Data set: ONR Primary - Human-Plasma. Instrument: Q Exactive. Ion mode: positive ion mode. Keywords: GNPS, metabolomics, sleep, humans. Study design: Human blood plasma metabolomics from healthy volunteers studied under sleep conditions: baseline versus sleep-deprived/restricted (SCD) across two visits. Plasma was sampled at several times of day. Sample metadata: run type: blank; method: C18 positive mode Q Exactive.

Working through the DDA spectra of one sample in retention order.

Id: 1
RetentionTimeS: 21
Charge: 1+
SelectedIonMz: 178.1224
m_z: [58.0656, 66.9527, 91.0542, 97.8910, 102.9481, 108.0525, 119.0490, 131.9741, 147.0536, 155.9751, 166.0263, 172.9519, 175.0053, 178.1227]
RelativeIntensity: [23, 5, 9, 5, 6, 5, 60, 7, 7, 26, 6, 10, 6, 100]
The ion is C11H16NO+. (p = 1.00).
Possible structures for C11H16NO [M]+ (probability): trimethyl(phenacyl)azanium, C[N+](C)(C)CC(=O)c1ccccc1, p=0.23 | (3-formylphenyl)methyl-trimethylazanium, C[N+](C)(C)Cc1cccc(C=O)c1, p=0.18 | (2-formylphenyl)methyl-trimethylazanium, C[N+](C)(C)Cc1ccccc1C=O, p=0.17 | (4-formylphenyl)methyl-trimethylazanium, C[N+](C)(C)Cc1ccc(C=O)cc1, p=0.04 | none of these, p=0.38

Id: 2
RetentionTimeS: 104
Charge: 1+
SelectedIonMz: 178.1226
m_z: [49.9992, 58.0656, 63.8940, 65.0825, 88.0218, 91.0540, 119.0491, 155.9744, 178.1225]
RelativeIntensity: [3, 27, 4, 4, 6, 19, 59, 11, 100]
The ion is C11H16NO+. (p = 1.00).
Possible structures for C11H16NO [M]+ (probability): (3-formylphenyl)methyl-trimethylazanium, C[N+](C)(C)Cc1cccc(C=O)c1, p=0.17 | (2-formylphenyl)methyl-trimethylazanium, C[N+](C)(C)Cc1ccccc1C=O, p=0.17 | trimethyl(phenacyl)azanium, C[N+](C)(C)CC(=O)c1ccccc1, p=0.16 | (4-formylphenyl)methyl-trimethylazanium, C[N+](C)(C)Cc1ccc(C=O)cc1, p=0.04 | none of these, p=0.46

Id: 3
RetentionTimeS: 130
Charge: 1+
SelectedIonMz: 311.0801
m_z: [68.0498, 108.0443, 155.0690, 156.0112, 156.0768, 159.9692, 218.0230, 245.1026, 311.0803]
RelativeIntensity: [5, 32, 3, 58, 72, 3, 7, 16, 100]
[M+H]+, C12H14N4O4S, COc1cc(NS(=O)(=O)c2ccc(N)cc2)nc(OC)n1, Sulfadimethoxine [level 2]

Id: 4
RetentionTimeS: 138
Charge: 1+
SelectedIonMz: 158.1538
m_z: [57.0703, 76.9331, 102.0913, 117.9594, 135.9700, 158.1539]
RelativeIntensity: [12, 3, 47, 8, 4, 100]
Main product ions: 102.0913 C5H12NO+, 57.0703 C4H9+. Likely formula C9H19NO ([M+H]+, ion C9H20NO+). (p = 0.96)

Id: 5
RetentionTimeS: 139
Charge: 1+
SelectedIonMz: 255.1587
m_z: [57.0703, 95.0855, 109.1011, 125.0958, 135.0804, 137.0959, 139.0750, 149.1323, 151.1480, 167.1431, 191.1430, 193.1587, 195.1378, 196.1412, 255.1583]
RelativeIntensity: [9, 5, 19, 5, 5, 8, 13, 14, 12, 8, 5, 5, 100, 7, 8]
The ion is C14H23O4+. (p = 0.99)

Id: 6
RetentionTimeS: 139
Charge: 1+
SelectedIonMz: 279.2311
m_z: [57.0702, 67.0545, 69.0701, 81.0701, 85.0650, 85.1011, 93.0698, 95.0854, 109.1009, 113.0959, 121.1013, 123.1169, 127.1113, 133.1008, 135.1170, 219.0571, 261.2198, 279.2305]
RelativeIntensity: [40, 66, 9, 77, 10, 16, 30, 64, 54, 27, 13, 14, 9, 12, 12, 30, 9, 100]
Fragments: 95.0854 C7H11+, 81.0701 C6H9+, 67.0545 C5H7+. The ion is C18H31O2+. (p = 1.00)

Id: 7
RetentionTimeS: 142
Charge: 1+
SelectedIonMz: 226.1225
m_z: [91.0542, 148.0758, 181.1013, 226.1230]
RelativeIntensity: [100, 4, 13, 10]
The ion is C15H16NO+. (p = 1.00)

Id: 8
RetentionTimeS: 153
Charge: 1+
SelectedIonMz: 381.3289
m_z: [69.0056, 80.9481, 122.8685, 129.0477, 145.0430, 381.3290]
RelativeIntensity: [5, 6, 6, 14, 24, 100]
Not annotated.

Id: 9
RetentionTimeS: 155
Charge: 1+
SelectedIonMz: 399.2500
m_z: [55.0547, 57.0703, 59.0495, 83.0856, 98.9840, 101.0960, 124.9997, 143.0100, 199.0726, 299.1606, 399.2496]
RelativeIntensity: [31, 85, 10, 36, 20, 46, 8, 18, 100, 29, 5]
[M+H]+ of C18H39O7P: Tri(butoxyethyl)phosphate, CCCCOCCOP(=O)(OCCOCCCC)OCCOCCCC, or an isomer much like it. Class: Organic phosphoric acids and derivatives. (p = 0.96).
Possible structures for C18H39O7P [M+H]+ (probability): Tri(butoxyethyl)phosphate, CCCCOCCOP(=O)(OCCOCCCC)OCCOCCCC, p=0.48 | none of these, p=0.52

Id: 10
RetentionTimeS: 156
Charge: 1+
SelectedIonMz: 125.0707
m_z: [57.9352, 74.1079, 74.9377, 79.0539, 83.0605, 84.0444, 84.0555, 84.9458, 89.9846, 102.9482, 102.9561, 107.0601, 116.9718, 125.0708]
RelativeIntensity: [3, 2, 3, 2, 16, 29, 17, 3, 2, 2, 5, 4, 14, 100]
The ion is C6H9N2O+. (p = 0.99)

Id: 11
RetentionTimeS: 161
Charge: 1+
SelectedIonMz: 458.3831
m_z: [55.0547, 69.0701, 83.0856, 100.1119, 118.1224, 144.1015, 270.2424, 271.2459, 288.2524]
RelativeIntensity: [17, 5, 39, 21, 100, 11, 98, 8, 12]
Assigned ions: 270.2424 C16H32NO2+, 118.1224 C6H16NO+, 100.1119 C6H14N+, 83.0856 C6H11+. The ion is C26H52NO5+. (p = 1.00)

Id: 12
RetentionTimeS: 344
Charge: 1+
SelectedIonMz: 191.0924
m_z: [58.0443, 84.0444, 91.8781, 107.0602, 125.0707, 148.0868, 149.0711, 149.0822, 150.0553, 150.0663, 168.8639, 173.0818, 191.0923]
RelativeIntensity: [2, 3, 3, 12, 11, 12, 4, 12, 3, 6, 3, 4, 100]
The ion is C9H11N4O+. (p = 1.00)

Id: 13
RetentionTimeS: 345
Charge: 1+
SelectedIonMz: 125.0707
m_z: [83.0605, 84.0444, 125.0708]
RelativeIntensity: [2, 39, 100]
The ion is C6H9N2O+. (p = 1.00)

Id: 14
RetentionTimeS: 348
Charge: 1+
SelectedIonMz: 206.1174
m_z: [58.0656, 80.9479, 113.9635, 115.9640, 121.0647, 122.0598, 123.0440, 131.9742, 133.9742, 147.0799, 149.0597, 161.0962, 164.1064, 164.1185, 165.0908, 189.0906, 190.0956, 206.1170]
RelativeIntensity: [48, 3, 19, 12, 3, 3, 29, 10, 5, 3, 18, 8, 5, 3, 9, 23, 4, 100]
Assigned ions: 189.0906 C12H13O2+, 165.0908 C10H13O2+, 161.0962 C11H13O+, 149.0597 C9H9O2+, 123.0440 C7H7O2+, 58.0656 C3H8N+. The ion is C12H16NO2+. (p = 0.99)

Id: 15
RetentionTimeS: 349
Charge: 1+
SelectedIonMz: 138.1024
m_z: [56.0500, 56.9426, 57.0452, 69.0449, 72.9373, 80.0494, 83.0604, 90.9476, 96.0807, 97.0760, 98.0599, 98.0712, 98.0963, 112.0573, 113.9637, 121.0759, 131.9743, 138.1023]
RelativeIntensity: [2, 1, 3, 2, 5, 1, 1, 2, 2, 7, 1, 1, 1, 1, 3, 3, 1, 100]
Peaks explained: 97.0760 C5H9N2+, 57.0452 C2H5N2+. The ion is C7H12N3+. (p = 0.99)

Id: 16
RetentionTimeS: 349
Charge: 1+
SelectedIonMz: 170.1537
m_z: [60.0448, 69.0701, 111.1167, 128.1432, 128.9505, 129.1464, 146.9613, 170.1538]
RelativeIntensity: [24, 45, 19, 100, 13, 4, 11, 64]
The ion is C10H20NO+. (p = 1.00)

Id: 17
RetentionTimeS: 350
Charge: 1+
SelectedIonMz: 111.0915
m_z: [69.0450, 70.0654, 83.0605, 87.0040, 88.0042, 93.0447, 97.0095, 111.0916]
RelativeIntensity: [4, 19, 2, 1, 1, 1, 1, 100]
The ion is C6H11N2+. (p = 1.00)

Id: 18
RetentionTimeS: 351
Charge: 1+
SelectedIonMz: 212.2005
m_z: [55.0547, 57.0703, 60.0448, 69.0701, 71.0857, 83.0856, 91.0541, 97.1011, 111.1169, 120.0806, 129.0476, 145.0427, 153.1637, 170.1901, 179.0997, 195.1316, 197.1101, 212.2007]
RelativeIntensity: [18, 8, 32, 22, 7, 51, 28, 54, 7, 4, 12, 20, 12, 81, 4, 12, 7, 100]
The ion is C13H26NO+. (p = 1.00)

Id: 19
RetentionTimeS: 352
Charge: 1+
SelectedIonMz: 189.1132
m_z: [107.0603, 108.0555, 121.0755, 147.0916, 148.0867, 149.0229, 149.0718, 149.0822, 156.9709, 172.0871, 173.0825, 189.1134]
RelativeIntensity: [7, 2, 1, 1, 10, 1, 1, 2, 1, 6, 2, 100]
Assigned ions: 148.0867 C8H10N3+, 107.0603 C6H7N2+. The ion is C10H13N4+. (p = 1.00)

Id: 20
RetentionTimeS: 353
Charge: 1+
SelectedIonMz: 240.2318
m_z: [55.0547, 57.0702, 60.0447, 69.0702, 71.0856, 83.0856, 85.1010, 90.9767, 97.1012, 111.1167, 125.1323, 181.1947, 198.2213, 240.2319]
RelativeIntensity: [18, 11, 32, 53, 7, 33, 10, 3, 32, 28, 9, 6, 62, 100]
Fragments: 198.2213 C13H28N+, 83.0856 C6H11+, 69.0702 C5H9+. The ion is C15H30NO+. (p = 1.00)

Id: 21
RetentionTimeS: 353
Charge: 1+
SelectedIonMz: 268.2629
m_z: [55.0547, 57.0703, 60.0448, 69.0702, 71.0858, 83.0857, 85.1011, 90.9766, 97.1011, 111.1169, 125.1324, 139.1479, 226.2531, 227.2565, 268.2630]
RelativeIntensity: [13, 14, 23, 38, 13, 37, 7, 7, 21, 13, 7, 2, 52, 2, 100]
Ion formula probably C17H34NO+. (p = 0.88)

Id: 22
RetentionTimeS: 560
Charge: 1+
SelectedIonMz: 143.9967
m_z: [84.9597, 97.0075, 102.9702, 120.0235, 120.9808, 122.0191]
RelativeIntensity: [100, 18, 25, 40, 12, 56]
Unknown.

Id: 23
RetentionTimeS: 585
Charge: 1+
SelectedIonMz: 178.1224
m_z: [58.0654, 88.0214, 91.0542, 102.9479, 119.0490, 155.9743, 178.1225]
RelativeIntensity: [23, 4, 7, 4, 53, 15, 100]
The ion is C11H16NO+. (p = 1.00).
Possible structures for C11H16NO [M]+ (probability): trimethyl(phenacyl)azanium, C[N+](C)(C)CC(=O)c1ccccc1, p=0.23 | (3-formylphenyl)methyl-trimethylazanium, C[N+](C)(C)Cc1cccc(C=O)c1, p=0.18 | (2-formylphenyl)methyl-trimethylazanium, C[N+](C)(C)Cc1ccccc1C=O, p=0.17 | (4-formylphenyl)methyl-trimethylazanium, C[N+](C)(C)Cc1ccc(C=O)cc1, p=0.04 | none of these, p=0.38

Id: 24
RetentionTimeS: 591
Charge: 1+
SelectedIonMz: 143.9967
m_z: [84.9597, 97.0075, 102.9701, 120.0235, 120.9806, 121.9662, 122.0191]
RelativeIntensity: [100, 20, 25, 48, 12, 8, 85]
Unknown.

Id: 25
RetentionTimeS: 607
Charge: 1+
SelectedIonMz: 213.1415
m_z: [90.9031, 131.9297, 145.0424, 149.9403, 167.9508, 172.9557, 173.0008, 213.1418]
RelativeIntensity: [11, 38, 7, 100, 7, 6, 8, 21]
Not annotated.

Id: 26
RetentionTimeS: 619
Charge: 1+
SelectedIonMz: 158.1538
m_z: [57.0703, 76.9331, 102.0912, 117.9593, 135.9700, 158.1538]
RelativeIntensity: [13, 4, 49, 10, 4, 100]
Likely formula C9H19NO ([M+H]+, ion C9H20NO+). (p = 0.91)

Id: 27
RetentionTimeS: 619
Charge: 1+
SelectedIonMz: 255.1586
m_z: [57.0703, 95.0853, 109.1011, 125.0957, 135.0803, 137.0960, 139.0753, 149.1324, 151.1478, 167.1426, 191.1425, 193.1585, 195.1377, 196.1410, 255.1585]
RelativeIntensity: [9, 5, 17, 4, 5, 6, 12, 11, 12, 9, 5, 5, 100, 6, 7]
Main product ions: 195.1377 C12H19O2+, 151.1478 C11H19+, 139.0753 C8H11O2+, 109.1011 C8H13+. The ion is C14H23O4+. (p = 0.99)

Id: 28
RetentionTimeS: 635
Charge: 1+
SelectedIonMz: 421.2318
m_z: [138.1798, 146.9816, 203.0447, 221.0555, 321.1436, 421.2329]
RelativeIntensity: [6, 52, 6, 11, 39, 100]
Assigned ions: 321.1436 C12H27NaO6P+, 221.0555 C6H15NaO5P+, 203.0447 C6H13NaO4P+, 146.9816 C2H5NaO4P+. Likely formula C18H39O7P ([M+Na]+, ion C18H39NaO7P+). Class: Organic phosphoric acids and derivatives. (p = 1.00).
Possible structures for C18H39O7P [M+Na]+ (probability): Tri(butoxyethyl)phosphate, CCCCOCCOP(=O)(OCCOCCCC)OCCOCCCC, p=0.10 | none of these, p=0.90

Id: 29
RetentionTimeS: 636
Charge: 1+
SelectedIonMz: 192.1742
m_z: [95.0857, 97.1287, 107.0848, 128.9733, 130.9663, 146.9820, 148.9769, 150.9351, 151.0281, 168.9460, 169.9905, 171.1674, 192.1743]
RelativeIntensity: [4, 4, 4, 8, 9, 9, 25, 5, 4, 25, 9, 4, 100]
No annotation.
